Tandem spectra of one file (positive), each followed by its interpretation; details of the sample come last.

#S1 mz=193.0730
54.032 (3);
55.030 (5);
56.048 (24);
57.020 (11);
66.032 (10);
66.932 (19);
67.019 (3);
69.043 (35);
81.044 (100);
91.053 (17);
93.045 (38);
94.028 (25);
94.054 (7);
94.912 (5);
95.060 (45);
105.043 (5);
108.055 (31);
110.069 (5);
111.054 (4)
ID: The ion is C8H9N4O2+. Possibly formed in the source. (p = 1.00). RT 4.8 min.
Annotated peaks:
108.055: C5H6N3+
105.043: C6H5N2+
95.060: C5H7N2+
94.028: C5H4NO+
93.045: C5H5N2+
81.044: C4H5N2+
69.043: C3H5N2+
66.032: C4H4N+
56.048: C3H6N+
55.030: C2H3N2+

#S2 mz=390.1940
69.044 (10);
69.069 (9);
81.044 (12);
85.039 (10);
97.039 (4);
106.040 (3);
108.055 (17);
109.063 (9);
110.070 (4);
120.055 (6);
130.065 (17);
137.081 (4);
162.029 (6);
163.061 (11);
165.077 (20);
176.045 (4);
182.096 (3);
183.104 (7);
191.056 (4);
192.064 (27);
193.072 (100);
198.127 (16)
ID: Putatively Roquefortine C (C22H23N5O2, [M+H]+): C=CC(C)(C)C12CC3C(=O)NC(=Cc4c[nH]cn4)C(=O)N3C1Nc1ccccc12 The spectrum does not separate it from C=CC(C)(C)C12Cc3c(O)nc(Cc4c[nH]cn4)c(=O)n3C1Nc1ccccc12. Belongs to Organoheterocyclic compounds / Indoles and derivatives. RT 4.8 min.
Annotated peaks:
198.127: C14H16N+
193.072: C8H9N4O2+
192.064: C8H8N4O2+•
191.056: C8H7N4O2+
176.045: C8H6N3O2+
165.077: C7H9N4O+
163.061: C7H7N4O+
162.029: C7H4N3O2+
137.081: C6H9N4+
130.065: C9H8N+
120.055: C6H6N3+
110.070: C5H8N3+
108.055: C5H6N3+
106.040: C5H4N3+
97.039: C4H5N2O+
85.039: C3H5N2O+
81.044: C4H5N2+
69.069: C5H9+
69.044: C3H5N2+

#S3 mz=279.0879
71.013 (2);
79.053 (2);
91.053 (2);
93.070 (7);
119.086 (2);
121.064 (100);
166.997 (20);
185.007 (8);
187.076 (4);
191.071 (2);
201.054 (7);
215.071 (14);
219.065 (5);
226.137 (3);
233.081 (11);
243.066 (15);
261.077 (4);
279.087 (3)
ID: C14H15O6+; most likely C14H14O6 as [M+H]+. No structure assigned. (p = 0.89). RT 4.6 min.
Structure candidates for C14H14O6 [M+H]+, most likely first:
CC=CC=CC=CC(O)=C1C(=O)OC(CC(=O)O)C1=O (in silico): 12%
not listed: 88%
Annotated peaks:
279.087: C14H15O6+ precursor
243.066: C14H11O4+
233.081: C13H13O4+
219.065: C12H11O4+
215.071: C13H11O3+
201.054: C12H9O3+
187.076: C12H11O2+
185.007: C7H5O6+
121.064: C8H9O+
93.070: C7H9+

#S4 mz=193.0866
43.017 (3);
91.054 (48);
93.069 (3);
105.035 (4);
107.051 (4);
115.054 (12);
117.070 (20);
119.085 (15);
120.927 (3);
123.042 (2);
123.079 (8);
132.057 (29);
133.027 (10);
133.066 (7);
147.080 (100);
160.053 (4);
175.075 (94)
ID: C11H13O3+; most likely C11H12O3 as [M+H]+. No structure assigned. (p = 0.99). RT 4.3 min.
Annotated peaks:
175.075: C11H11O2+
147.080: C10H11O+
133.027: C8H5O2+
132.057: C9H8O+•
123.079: C8H11O+
119.085: C9H11+
117.070: C9H9+
115.054: C9H7+
91.054: C7H7+

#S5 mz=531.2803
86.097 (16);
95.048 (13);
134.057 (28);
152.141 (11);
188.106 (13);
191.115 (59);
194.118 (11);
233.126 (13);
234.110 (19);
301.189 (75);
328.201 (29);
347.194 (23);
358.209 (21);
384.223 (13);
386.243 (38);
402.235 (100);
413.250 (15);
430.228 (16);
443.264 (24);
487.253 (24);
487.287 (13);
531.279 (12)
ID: C25H40N4NaO7+; most likely C25H40N4O7 as [M+Na]+. No structure assigned. Class: Carboxylic acids and derivatives. (p = 0.93). RT 4.8 min.
Annotated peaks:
531.279: C25H40N4NaO7+ precursor
487.287: C24H40N4NaO5+
430.228: C21H33N3NaO5+
402.235: C20H33N3NaO4+
386.243: C22H32N3O3+
384.223: C20H31N3NaO3+
233.126: C11H18N2NaO2+
194.118: C11H16NO2+
191.115: C9H16N2NaO+
188.106: C12H14NO+
152.141: C8H19NNa+
134.057: C6H9NNaO+
95.048: C6H7O+
86.097: C5H12N+

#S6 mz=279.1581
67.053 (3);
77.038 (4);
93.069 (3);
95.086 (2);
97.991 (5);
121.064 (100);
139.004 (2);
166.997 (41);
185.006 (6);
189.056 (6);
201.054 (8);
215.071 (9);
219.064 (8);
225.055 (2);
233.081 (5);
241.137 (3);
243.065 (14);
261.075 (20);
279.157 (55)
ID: Not annotated. RT 4.6 min.

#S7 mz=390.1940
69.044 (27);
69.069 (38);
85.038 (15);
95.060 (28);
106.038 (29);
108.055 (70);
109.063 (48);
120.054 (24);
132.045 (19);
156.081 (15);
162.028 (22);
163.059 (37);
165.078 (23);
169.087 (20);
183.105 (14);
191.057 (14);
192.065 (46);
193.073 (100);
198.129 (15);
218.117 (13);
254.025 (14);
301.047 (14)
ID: Level 3: C22H23N5O2 | [M+H]+ | Roquefortine C or isomer | C=CC(C)(C)C12CC3C(=O)NC(=Cc4c[nH]cn4)C(=O)N3C1Nc1ccccc12 Could also be C=CC(C)(C)C12Cc3c(O)nc(Cc4c[nH]cn4)c(=O)n3C1Nc1ccccc12. Class: Organoheterocyclic compounds / Indoles and derivatives. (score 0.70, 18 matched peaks). RT 4.7 min.
Annotated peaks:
193.073: C8H9N4O2+
192.065: C8H8N4O2+•
191.057: C8H7N4O2+
183.105: C13H13N+•
156.081: C11H10N+
120.054: C6H6N3+
108.055: C5H6N3+
69.069: C5H9+
69.044: C3H5N2+

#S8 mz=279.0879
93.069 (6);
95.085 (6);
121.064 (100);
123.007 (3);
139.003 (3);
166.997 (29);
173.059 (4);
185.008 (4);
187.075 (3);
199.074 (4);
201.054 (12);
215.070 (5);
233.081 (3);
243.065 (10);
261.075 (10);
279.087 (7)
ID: C14H15O6+; most likely C14H14O6 as [M+H]+. No structure assigned. (p = 0.90). RT 4.5 min.
Structure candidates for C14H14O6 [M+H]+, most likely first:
CC=CC=CC=CC(O)=C1C(=O)OC(CC(=O)O)C1=O (in silico): 12%
not listed: 88%
Annotated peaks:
279.087: C14H15O6+ precursor
261.075: C14H13O5+
243.065: C14H11O4+
215.070: C13H11O3+
201.054: C12H9O3+
199.074: C13H11O2+
173.059: C11H9O2+
121.064: C8H9O+
95.085: C7H11+
93.069: C7H9+

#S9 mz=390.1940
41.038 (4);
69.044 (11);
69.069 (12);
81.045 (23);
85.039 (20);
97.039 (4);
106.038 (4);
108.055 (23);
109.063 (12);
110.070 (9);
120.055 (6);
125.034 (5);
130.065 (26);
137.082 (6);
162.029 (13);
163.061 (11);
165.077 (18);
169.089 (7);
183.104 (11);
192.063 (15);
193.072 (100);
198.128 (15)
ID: Roquefortine C, C22H23N5O2, [M+H]+, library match (level 2). SMILES C=CC(C)(C)C12CC3C(=O)NC(=Cc4c[nH]cn4)C(=O)N3C1Nc1ccccc12 Ambiguous: C=CC(C)(C)C12Cc3c(O)nc(Cc4c[nH]cn4)c(=O)n3C1Nc1ccccc12 fits too. (Indoles and derivatives). RT 4.7 min.
Annotated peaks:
198.128: C14H16N+
193.072: C8H9N4O2+
192.063: C8H8N4O2+•
183.104: C13H13N+•
165.077: C7H9N4O+
163.061: C7H7N4O+
162.029: C7H4N3O2+
137.082: C6H9N4+
130.065: C9H8N+
125.034: C5H5N2O2+
120.055: C6H6N3+
110.070: C5H8N3+
108.055: C5H6N3+
97.039: C4H5N2O+
85.039: C3H5N2O+
81.045: C4H5N2+
69.069: C5H9+
69.044: C3H5N2+

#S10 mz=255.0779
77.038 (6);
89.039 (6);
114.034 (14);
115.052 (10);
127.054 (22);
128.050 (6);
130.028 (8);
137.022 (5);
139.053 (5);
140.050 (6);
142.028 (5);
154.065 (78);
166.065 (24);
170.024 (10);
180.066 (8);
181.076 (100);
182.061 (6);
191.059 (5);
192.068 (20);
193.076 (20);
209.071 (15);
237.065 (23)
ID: C14H11N2O3+; most likely C14H10N2O3 as [M+H]+. No structure assigned. (p = 0.96). RT 4.5 min.
Structure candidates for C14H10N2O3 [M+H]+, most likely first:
4-oxo-7-pyrrol-1-yl-1H-quinoline-3-carboxylic acid, O=C(O)c1c[nH]c2cc(-n3cccc3)ccc2c1=O: 16%
4-oxo-2-(1H-pyrrol-2-yl)-3H-quinoline-3-carboxylic acid, O=C(O)C1C(=O)c2ccccc2N=C1c1ccc[nH]1: 13%
1-oxo-4-(1H-pyrrol-2-yl)-2H-isoquinoline-3-carboxylic acid, O=C(O)c1[nH]c(=O)c2ccccc2c1-c1ccc[nH]1: 5%
2-oxo-7-pyrrol-1-yl-1H-quinoline-3-carboxylic acid, O=C(O)c1cc2ccc(-n3cccc3)cc2[nH]c1=O: 4%
O=C1Nc2ccccc2C1=Cc1cc(C(=O)O)c[nH]1: 3%
not listed: 59%
Annotated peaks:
237.065: C14H9N2O2+
209.071: C13H9N2O+
193.076: C13H9N2+
192.068: C13H8N2+•
191.059: C13H7N2+
182.061: C12H8NO+
181.076: C12H9N2+
166.065: C12H8N+
154.065: C11H8N+
140.050: C10H6N+
139.053: C11H7+
137.022: C7H5O3+
127.054: C10H7+
89.039: C7H5+
77.038: C6H5+

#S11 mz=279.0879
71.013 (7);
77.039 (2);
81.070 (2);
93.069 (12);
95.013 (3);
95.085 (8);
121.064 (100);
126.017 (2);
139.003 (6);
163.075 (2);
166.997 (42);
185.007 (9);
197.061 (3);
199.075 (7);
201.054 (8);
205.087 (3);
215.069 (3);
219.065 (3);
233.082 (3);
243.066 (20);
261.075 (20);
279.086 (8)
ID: C14H15O6+; most likely C14H14O6 as [M+H]+. No structure assigned. (p = 0.89). RT 4.6 min.
Structure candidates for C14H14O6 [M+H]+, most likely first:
CC=CC=CC=CC(O)=C1C(=O)OC(CC(=O)O)C1=O (in silico): 12%
not listed: 88%
Annotated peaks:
279.086: C14H15O6+ precursor
261.075: C14H13O5+
243.066: C14H11O4+
201.054: C12H9O3+
199.075: C13H11O2+
185.007: C7H5O6+
121.064: C8H9O+
95.085: C7H11+
93.069: C7H9+
71.013: C3H3O2+

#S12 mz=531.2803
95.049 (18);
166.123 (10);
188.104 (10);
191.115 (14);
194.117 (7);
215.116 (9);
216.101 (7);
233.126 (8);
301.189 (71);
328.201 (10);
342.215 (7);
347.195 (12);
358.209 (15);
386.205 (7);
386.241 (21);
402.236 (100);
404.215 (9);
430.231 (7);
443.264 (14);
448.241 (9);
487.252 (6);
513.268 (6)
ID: C25H40N4NaO7+; most likely C25H40N4O7 as [M+Na]+. No structure assigned. Class: Carboxylic acids and derivatives. (p = 0.96). RT 4.7 min.
Annotated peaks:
513.268: C25H38N4NaO6+
402.236: C20H33N3NaO4+
233.126: C11H18N2NaO2+
216.101: C13H14NO2+
194.117: C11H16NO2+
191.115: C9H16N2NaO+
166.123: C10H16NO+
95.049: C6H7O+

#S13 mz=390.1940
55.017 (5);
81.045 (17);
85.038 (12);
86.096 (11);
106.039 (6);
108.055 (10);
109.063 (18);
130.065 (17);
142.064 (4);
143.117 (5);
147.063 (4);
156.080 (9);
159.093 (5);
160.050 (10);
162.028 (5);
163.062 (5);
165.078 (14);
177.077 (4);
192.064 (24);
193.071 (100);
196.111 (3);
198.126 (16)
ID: C22H23N5O2, [M+H]+: Roquefortine C or an isomer (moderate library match). C(=C)C(C)(C)C12CC3C(=O)NC(=Cc4c[nH]cn4)C(=O)N3C1Nc1ccccc12. Class: Organoheterocyclic compounds / Indoles and derivatives. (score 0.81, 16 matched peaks). RT 4.7 min.
Annotated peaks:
198.126: C14H16N+
196.111: C14H14N+
193.071: C8H9N4O2+
192.064: C8H8N4O2+•
156.080: C11H10N+
142.064: C10H8N+
130.065: C9H8N+
109.063: C5H7N3+•
108.055: C5H6N3+
106.039: C5H4N3+
81.045: C4H5N2+

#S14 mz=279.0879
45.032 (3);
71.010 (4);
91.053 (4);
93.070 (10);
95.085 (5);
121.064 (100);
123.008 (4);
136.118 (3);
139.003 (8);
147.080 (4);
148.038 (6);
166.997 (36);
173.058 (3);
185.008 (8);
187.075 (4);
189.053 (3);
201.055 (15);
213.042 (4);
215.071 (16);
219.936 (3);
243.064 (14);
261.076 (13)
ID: C14H15O6+; most likely C14H14O6 as [M+H]+. No structure assigned. (p = 0.89). RT 4.5 min.
Structure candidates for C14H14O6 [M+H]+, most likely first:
CC=CC=CC=CC(O)=C1C(=O)OC(CC(=O)O)C1=O (in silico): 12%
not listed: 88%
Annotated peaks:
261.076: C14H13O5+
243.064: C14H11O4+
215.071: C13H11O3+
201.055: C12H9O3+
187.075: C12H11O2+
185.008: C7H5O6+
121.064: C8H9O+
95.085: C7H11+
93.070: C7H9+

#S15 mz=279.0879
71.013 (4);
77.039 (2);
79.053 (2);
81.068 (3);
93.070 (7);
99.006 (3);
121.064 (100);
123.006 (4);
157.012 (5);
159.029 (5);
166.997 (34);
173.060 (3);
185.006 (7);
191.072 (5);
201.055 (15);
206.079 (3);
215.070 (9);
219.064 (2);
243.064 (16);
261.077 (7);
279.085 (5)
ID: C14H15O6+; most likely C14H14O6 as [M+H]+. No structure assigned. (p = 0.89). RT 4.6 min.
Structure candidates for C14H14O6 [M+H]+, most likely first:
CC=CC=CC=CC(O)=C1C(=O)OC(CC(=O)O)C1=O (in silico): 12%
not listed: 88%
Annotated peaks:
279.085: C14H15O6+ precursor
261.077: C14H13O5+
243.064: C14H11O4+
215.070: C13H11O3+
201.055: C12H9O3+
159.029: C6H7O5+
157.012: C6H5O5+
121.064: C8H9O+
93.070: C7H9+

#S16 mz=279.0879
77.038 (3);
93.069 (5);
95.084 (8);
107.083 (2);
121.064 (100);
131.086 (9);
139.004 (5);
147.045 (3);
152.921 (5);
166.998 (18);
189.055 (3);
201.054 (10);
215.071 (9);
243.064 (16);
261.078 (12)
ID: C14H15O6+; most likely C14H14O6 as [M+H]+. No structure assigned. (p = 0.88). RT 4.7 min.
Structure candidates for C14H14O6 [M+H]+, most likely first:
CC=CC=CC=CC(O)=C1C(=O)OC(CC(=O)O)C1=O (in silico): 12%
not listed: 88%
Annotated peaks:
243.064: C14H11O4+
215.071: C13H11O3+
201.054: C12H9O3+
131.086: C10H11+
121.064: C8H9O+
95.084: C7H11+
93.069: C7H9+

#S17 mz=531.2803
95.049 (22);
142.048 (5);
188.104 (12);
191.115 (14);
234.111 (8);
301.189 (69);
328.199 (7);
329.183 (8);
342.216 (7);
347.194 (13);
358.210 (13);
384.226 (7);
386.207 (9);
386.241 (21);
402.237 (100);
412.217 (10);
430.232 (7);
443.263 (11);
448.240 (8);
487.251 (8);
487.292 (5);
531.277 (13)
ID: C25H40N4NaO7+; most likely C25H40N4O7 as [M+Na]+. No structure assigned. Class: Carboxylic acids and derivatives. (p = 0.95). RT 4.7 min.
Annotated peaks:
531.277: C25H40N4NaO7+ precursor
328.199: C17H27N3NaO2+
234.111: C13H16NO3+
191.115: C9H16N2NaO+
188.104: C10H15NNaO+
95.049: C6H7O+

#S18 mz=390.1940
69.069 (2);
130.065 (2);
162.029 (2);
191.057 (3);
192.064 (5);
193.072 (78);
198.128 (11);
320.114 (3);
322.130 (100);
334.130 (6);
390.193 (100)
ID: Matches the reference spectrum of Roquefortine C. Formula C22H23N5O2, ion [M+H]+, structure C=CC(C)(C)C12CC3C(=O)NC(=Cc4c[nH]cn4)C(=O)N3C1Nc1ccccc12. Belongs to Indoles and derivatives. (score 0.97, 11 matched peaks). RT 4.8 min.
Annotated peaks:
390.193: C22H24N5O2+ precursor
334.130: C18H16N5O2+
322.130: C17H16N5O2+
320.114: C17H14N5O2+
198.128: C14H16N+
193.072: C8H9N4O2+
162.029: C7H4N3O2+
130.065: C9H8N+

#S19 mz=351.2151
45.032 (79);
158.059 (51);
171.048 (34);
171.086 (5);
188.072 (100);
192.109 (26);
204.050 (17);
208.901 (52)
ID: No confident match or formula. RT 4.3 min.

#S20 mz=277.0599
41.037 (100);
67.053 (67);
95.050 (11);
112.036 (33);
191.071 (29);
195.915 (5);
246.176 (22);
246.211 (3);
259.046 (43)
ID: C14H10N2NaO3+; most likely C14H10N2O3 as [M+Na]+. No structure assigned. This ion alone may not settle the call. (p = 0.92). RT 4.5 min.
Annotated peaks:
259.046: C14H8N2NaO2+
191.071: C14H9N+•
95.050: C6H7O+
41.037: C3H5+

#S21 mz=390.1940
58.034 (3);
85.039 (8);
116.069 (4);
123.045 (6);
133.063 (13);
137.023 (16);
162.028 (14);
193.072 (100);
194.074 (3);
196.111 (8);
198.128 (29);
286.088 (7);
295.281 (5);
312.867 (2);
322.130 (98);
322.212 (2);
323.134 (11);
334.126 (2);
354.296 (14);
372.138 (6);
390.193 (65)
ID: Level 3: C22H23N5O2 | [M+H]+ | Roquefortine C or isomer | C=CC(C)(C)C12CC3C(=O)NC(=Cc4c[nH]cn4)C(=O)N3C1Nc1ccccc12. Class: Organoheterocyclic compounds > Indoles and derivatives. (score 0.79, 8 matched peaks). RT 4.7 min.
Annotated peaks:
390.193: C22H24N5O2+ precursor
322.130: C17H16N5O2+
198.128: C14H16N+
193.072: C8H9N4O2+

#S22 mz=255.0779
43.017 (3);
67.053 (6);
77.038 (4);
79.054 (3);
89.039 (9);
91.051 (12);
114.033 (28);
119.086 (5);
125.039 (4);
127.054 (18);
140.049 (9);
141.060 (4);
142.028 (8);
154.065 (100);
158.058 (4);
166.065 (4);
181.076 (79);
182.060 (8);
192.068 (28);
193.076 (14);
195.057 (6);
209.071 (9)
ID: The ion is C14H11N2O3+. (p = 1.00). RT 4.5 min.
Annotated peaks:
209.071: C13H9N2O+
193.076: C13H9N2+
192.068: C13H8N2+•
182.060: C12H8NO+
181.076: C12H9N2+
166.065: C12H8N+
154.065: C11H8N+
140.049: C10H6N+
127.054: C10H7+
89.039: C7H5+
77.038: C6H5+

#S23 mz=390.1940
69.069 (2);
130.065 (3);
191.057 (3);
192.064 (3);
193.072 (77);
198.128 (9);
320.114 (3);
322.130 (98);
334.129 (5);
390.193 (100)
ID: Neutral formula C22H23N5O2 ([M+H]+); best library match Roquefortine C, SMILES C=CC(C)(C)C12CC3C(=O)NC(=Cc4c[nH]cn4)C(=O)N3C1Nc1ccccc12. Class: Organoheterocyclic compounds / Indoles and derivatives. RT 4.8 min.
Annotated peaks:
390.193: C22H24N5O2+ precursor
334.129: C18H16N5O2+
322.130: C17H16N5O2+
320.114: C17H14N5O2+
198.128: C14H16N+
193.072: C8H9N4O2+
191.057: C8H7N4O2+
130.065: C9H8N+

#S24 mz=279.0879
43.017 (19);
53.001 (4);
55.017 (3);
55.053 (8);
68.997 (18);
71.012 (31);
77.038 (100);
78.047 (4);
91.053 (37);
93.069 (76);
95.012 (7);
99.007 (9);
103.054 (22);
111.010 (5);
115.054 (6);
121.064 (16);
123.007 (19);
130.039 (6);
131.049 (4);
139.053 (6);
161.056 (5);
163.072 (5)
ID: C14H15O6+; most likely C14H14O6 as [M+H]+. No structure assigned. (p = 0.76). RT 4.6 min.
Annotated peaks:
139.053: C11H7+
131.049: C9H7O+
121.064: C8H9O+
115.054: C9H7+
103.054: C8H7+
99.007: C4H3O3+
95.012: C5H3O2+
93.069: C7H9+
91.053: C7H7+
77.038: C6H5+
71.012: C3H3O2+
68.997: C3HO2+
55.053: C4H7+
53.001: C3HO+
43.017: C2H3O+

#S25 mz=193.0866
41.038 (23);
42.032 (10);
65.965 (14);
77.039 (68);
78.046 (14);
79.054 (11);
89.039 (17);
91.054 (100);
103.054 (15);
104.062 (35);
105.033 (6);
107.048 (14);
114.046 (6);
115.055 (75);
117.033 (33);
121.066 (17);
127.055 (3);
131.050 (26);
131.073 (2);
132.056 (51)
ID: The ion is C11H13O3+. (p = 1.00). RT 4.3 min.
Annotated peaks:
132.056: C9H8O+•
131.050: C9H7O+
117.033: C8H5O+
115.055: C9H7+
107.048: C7H7O+
105.033: C7H5O+
104.062: C8H8+•
103.054: C8H7+
91.054: C7H7+
89.039: C7H5+
79.054: C6H7+
78.046: C6H6+•
77.039: C6H5+
41.038: C3H5+

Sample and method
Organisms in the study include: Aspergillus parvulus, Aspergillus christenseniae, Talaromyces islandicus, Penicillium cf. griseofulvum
Acquired on: 6545 Q-TOF LC/MS
Study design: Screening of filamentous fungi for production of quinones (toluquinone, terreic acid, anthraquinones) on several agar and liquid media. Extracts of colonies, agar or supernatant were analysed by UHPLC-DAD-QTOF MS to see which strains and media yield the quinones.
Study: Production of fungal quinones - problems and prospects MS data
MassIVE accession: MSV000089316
